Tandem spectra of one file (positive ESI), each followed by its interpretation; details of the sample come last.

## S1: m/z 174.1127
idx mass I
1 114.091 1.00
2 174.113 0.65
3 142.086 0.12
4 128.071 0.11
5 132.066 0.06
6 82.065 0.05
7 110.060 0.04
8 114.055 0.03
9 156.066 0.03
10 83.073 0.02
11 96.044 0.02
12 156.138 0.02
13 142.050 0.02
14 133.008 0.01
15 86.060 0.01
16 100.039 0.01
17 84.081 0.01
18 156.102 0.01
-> Ion C8H16NO3+, likely [M+H]+ of C8H15NO3; structure open. Retention time: 0.9 min.
Assigned peaks: 174.113 C8H16NO3+ precursor; 142.086 C7H12NO2+ loss of CH4O; 132.066 C5H10NO3+ loss of C3H6; 128.071 C6H10NO2+ loss of C2H6O; 114.091 C6H12NO+ loss of C2H4O2; 82.065 C5H8N+ loss of C3H8O3

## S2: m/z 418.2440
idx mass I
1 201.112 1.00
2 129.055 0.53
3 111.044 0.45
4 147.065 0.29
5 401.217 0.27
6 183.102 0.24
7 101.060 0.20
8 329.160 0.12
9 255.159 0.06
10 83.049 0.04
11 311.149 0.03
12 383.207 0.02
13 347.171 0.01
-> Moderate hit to (AA-BD)2 cylic, O=C1CCCCC(=O)OCCCCOC(=O)CCCCC(=O)OCCCCO1; C20H32O8 as [M+NH4]+. The formula is firmer than the structure. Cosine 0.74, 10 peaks. Retention time: 1.0 min.
Assigned peaks: 401.217 C20H33O8+ loss of NH3; 255.159 C14H23O4+ loss of C6H13NO4; 201.112 C10H17O4+; 183.102 C10H15O3+; 147.065 C6H11O4+; 129.055 C6H9O3+; 111.044 C6H7O2+; 101.060 C5H9O2+; 83.049 C5H7O+

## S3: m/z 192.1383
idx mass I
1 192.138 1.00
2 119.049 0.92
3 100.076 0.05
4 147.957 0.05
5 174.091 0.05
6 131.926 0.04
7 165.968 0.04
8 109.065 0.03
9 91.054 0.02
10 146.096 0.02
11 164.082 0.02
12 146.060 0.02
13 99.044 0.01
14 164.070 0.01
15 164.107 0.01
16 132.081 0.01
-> Ion formula C12H18NO+; adduct and structure open. Retention time: 1.0 min.
Assigned peaks: 192.138 C12H18NO+ precursor; 119.049 C8H7O+ loss of C4H11N; 100.076 C5H10NO+ loss of C7H8

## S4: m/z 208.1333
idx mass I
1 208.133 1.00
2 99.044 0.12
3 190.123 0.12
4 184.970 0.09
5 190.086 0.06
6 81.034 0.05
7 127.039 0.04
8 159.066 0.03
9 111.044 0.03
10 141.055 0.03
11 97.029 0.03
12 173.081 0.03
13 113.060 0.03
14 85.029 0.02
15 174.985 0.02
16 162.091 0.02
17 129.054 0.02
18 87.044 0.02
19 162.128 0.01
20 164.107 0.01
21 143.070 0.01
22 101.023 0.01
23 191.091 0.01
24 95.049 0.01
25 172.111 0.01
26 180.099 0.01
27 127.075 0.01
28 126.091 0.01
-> Ion formula C12H18NO2+; adduct and structure open. Retention time: 1.0 min.
Assigned peaks: 208.133 C12H18NO2+ precursor; 190.123 C12H16NO+ loss of H2O; 164.107 C10H14NO+ loss of C2H4O; 162.128 C11H16N+ loss of CH2O2; 162.091 C10H12NO+ loss of C2H6O; 127.075 C7H11O2+ loss of C5H7N; 126.091 C7H12NO+ loss of C5H6O; 113.060 C6H9O2+ loss of C6H9N; 111.044 C6H7O2+ loss of C6H11N; 99.044 C5H7O2+ loss of C7H11N; 97.029 C5H5O2+ loss of C7H13N; 95.049 C6H7O+ loss of C6H11NO; 87.044 C4H7O2+ loss of C8H11N; 85.029 C4H5O2+ loss of C8H13N; 81.034 C5H5O+ loss of C7H13NO

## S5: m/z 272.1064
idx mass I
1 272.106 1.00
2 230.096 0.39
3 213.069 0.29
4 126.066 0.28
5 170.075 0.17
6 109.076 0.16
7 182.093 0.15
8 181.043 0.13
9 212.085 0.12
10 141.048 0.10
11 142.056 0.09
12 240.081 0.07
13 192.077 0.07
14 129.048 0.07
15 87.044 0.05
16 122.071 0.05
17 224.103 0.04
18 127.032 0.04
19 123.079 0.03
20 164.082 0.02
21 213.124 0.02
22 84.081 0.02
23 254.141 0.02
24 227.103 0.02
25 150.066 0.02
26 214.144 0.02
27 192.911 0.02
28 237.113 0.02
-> Ion C11H18N3O3S+, likely [M+H]+ of C11H17N3O3S; structure open. Likely class: Carboxylic acids and derivatives. Retention time: 1.0 min.
Structure candidates for C11H17N3O3S [M+H]+, most likely first: COC(=O)C(Cc1c(SC)ncn1C)NC(C)=O (in silico), p=0.11; other, p=0.89
Assigned peaks: 272.106 C11H18N3O3S+ precursor; 240.081 C10H14N3O2S+ loss of CH4O; 230.096 C9H16N3O2S+ loss of C2H2O; 224.103 C10H14N3O3+ loss of CH4S; 213.124 C10H17N2O3+ loss of CHNS; 213.069 C9H13N2O2S+ loss of C2H5NO; 212.085 C9H14N3OS+ loss of C2H4O2; 192.077 C9H10N3O2+ loss of C2H8OS; 182.093 C8H12N3O2+ loss of C3H6OS; 181.043 C8H9N2OS+ loss of C3H9NO2; 170.075 C7H12N3S+ loss of C4H6O3; 164.082 C8H10N3O+ loss of C3H8O2S; 150.066 C7H8N3O+ loss of C4H10O2S; 141.048 C6H9N2S+ loss of C5H9NO3; 129.048 C5H9N2S+ loss of C6H9NO3; 127.032 C5H7N2S+ loss of C6H11NO3; 126.066 C5H8N3O+ loss of C6H10O2S; 122.071 C6H8N3+ loss of C5H10O3S; 109.076 C6H9N2+ loss of C5H9NO3S; 87.044 C4H7O2+ loss of C7H11N3OS; 84.081 C5H10N+ loss of C6H8N2O3S

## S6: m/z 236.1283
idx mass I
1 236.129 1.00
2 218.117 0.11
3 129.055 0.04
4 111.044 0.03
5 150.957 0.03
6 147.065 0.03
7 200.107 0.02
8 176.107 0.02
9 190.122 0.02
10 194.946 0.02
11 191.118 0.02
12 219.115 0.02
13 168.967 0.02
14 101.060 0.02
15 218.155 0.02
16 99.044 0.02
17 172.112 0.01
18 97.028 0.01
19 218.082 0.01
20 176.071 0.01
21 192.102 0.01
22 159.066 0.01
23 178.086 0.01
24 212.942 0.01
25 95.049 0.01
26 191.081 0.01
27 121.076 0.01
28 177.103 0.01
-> Ion formula C13H18NO3+; adduct and structure open. Retention time: 1.0 min.
Structure candidates for C13H17NO3 [M+H]+, most likely first: Virosine B, O=C1C=C2CC3C(O)CC2(O1)C1CCCCN31, p=0.11; 6-(2-amino-5-methylphenyl)-6-oxohexanoic acid, Cc1ccc(N)c(C(=O)CCCCC(=O)O)c1, p=0.05; other, p=0.84
Assigned peaks: 236.129 C13H18NO3+ precursor; 218.117 C13H16NO2+ loss of H2O; 200.107 C13H14NO+ loss of 2 H2O; 192.102 C11H14NO2+ loss of C2H4O; 190.122 C12H16NO+ loss of CH2O2; 178.086 C10H12NO2+ loss of C3H6O; 176.107 C11H14NO+ loss of C2H4O2; 176.071 C10H10NO2+ loss of C3H8O; 172.112 C12H14N+ loss of CH2O2 + H2O; 129.055 C6H9O3+ loss of C7H9N; 111.044 C6H7O2+ loss of C7H11NO; 101.060 C5H9O2+ loss of C8H9NO; 99.044 C5H7O2+ loss of C8H11NO; 97.028 C5H5O2+ loss of C8H13NO; 95.049 C6H7O+ loss of C7H11NO2

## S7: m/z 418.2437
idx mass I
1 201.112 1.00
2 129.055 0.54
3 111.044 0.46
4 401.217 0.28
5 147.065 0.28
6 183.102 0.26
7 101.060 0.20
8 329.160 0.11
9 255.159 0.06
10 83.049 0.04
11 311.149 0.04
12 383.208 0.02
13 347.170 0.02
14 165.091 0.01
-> [M+NH4]+ of C20H32O8. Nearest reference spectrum (AA-BD)2 cylic, O=C1CCCCC(=O)OCCCCOC(=O)CCCCC(=O)OCCCCO1; the fit is partial, so an isomer is as likely. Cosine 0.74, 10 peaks. Retention time: 1.1 min.
Assigned peaks: 401.217 C20H33O8+ loss of NH3; 255.159 C14H23O4+ loss of C6H13NO4; 201.112 C10H17O4+; 183.102 C10H15O3+; 147.065 C6H11O4+; 129.055 C6H9O3+; 111.044 C6H7O2+; 101.060 C5H9O2+; 83.049 C5H7O+

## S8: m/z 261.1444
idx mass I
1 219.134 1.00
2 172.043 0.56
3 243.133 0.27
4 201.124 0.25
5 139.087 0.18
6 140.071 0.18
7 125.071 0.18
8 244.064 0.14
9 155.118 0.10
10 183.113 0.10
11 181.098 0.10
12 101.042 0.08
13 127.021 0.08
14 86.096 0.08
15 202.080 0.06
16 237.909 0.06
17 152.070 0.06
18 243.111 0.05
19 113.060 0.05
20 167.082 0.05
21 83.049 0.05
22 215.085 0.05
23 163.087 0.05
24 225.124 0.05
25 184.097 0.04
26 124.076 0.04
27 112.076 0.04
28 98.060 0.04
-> Ion formula C11H21N2O5+; adduct and structure open. Retention time: 1.1 min.
Assigned peaks: 225.124 C11H17N2O3+ loss of 2 H2O; 219.134 C9H19N2O4+ loss of C2H2O; 201.124 C9H17N2O3+ loss of C2H4O2; 184.097 C9H14NO3+ loss of C2H7NO2; 183.113 C9H15N2O2+ loss of C2H6O3; 181.098 C9H13N2O2+ loss of C2H8O3; 167.082 C8H11N2O2+ loss of C3H10O3; 163.087 C9H11N2O+ loss of C2H10O4; 155.118 C8H15N2O+ loss of C3H6O4; 152.070 C8H10NO2+ loss of C3H11NO3; 140.071 C7H10NO2+ loss of C4H11NO3; 139.087 C7H11N2O+ loss of C4H10O4; 125.071 C6H9N2O+ loss of C5H12O4; 124.076 C7H10NO+ loss of C4H11NO4; 113.060 C6H9O2+ loss of C5H12N2O3; 112.076 C6H10NO+ loss of C5H11NO4; 86.096 C5H12N+ loss of C6H9NO5; 83.049 C5H7O+ loss of C6H14N2O4

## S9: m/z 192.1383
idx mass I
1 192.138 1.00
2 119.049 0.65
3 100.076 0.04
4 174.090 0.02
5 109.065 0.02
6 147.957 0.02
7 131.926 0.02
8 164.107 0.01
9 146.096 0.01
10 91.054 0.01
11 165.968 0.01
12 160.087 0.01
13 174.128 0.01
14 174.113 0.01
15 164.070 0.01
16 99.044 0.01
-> Ion formula C12H18NO+; adduct and structure open. Retention time: 1.1 min.
Assigned peaks: 192.138 C12H18NO+ precursor; 119.049 C8H7O+ loss of C4H11N; 100.076 C5H10NO+ loss of C7H8

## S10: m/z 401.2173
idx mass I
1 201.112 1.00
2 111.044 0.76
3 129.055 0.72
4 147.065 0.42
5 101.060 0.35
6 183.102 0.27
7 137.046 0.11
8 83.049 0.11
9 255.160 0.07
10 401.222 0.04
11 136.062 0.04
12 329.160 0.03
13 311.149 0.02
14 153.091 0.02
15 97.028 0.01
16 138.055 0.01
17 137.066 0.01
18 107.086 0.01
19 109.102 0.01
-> Ion formula C20H33O8+; adduct and structure open. Retention time: 1.1 min.
Assigned peaks: 401.222 C20H33O8+ precursor; 255.160 C14H23O4+ loss of C6H10O4; 201.112 C10H17O4+; 183.102 C10H15O3+; 147.065 C6H11O4+; 129.055 C6H9O3+; 111.044 C6H7O2+; 101.060 C5H9O2+; 83.049 C5H7O+

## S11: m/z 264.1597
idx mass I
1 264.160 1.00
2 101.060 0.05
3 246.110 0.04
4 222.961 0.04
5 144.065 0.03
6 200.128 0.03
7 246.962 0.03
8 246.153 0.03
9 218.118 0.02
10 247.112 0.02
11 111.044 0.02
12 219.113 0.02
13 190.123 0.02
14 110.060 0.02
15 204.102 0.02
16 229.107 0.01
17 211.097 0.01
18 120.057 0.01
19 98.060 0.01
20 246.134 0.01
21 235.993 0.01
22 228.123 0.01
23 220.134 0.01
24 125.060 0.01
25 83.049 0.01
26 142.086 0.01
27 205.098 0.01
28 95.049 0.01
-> Ion formula C15H22NO3+; adduct and structure open. Retention time: 1.1 min.
Assigned peaks: 264.160 C15H22NO3+ precursor; 220.134 C13H18NO2+ loss of C2H4O; 218.118 C13H16NO2+ loss of C2H6O; 204.102 C12H14NO2+ loss of C3H8O; 200.128 C10H18NO3+ loss of C5H4; 190.123 C12H16NO+ loss of C3H6O2; 144.065 C6H10NO3+ loss of C9H12; 142.086 C7H12NO2+ loss of C8H10O; 125.060 C7H9O2+ loss of C8H13NO; 120.057 C8H8O+•; 111.044 C6H7O2+ loss of C9H15NO; 110.060 C6H8NO+ loss of C9H14O2; 101.060 C5H9O2+ loss of C10H13NO; 98.060 C5H8NO+ loss of C10H14O2; 95.049 C6H7O+ loss of C9H15NO2; 83.049 C5H7O+ loss of C10H15NO2

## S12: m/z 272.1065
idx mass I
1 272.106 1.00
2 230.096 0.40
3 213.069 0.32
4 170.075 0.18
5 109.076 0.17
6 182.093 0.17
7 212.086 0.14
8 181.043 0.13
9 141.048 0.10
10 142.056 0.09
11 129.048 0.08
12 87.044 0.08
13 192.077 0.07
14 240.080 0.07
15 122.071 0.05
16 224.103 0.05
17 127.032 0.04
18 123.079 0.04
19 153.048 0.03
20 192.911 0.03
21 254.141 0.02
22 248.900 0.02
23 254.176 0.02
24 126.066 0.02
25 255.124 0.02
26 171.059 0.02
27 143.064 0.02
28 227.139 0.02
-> Ion C11H18N3O3S+, likely [M+H]+ of C11H17N3O3S; structure open. Retention time: 1.1 min.
Structure candidates for C11H17N3O3S [M+H]+, most likely first: COC(=O)C(Cc1c(SC)ncn1C)NC(C)=O (in silico), p=0.11; other, p=0.89
Assigned peaks: 272.106 C11H18N3O3S+ precursor; 240.080 C10H14N3O2S+ loss of CH4O; 230.096 C9H16N3O2S+ loss of C2H2O; 224.103 C10H14N3O3+ loss of CH4S; 213.069 C9H13N2O2S+ loss of C2H5NO; 212.086 C9H14N3OS+ loss of C2H4O2; 192.077 C9H10N3O2+ loss of C2H8OS; 182.093 C8H12N3O2+ loss of C3H6OS; 181.043 C8H9N2OS+ loss of C3H9NO2; 171.059 C7H11N2OS+ loss of C4H7NO2; 170.075 C7H12N3S+ loss of C4H6O3; 153.048 C7H9N2S+ loss of C4H9NO3; 143.064 C6H11N2S+ loss of C5H7NO3; 141.048 C6H9N2S+ loss of C5H9NO3; 129.048 C5H9N2S+ loss of C6H9NO3; 127.032 C5H7N2S+ loss of C6H11NO3; 126.066 C5H8N3O+ loss of C6H10O2S; 122.071 C6H8N3+ loss of C5H10O3S; 109.076 C6H9N2+ loss of C5H9NO3S; 87.044 C4H7O2+ loss of C7H11N3OS

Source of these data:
Source given for the study: environmental samples
MS platform: Q Exactive
Study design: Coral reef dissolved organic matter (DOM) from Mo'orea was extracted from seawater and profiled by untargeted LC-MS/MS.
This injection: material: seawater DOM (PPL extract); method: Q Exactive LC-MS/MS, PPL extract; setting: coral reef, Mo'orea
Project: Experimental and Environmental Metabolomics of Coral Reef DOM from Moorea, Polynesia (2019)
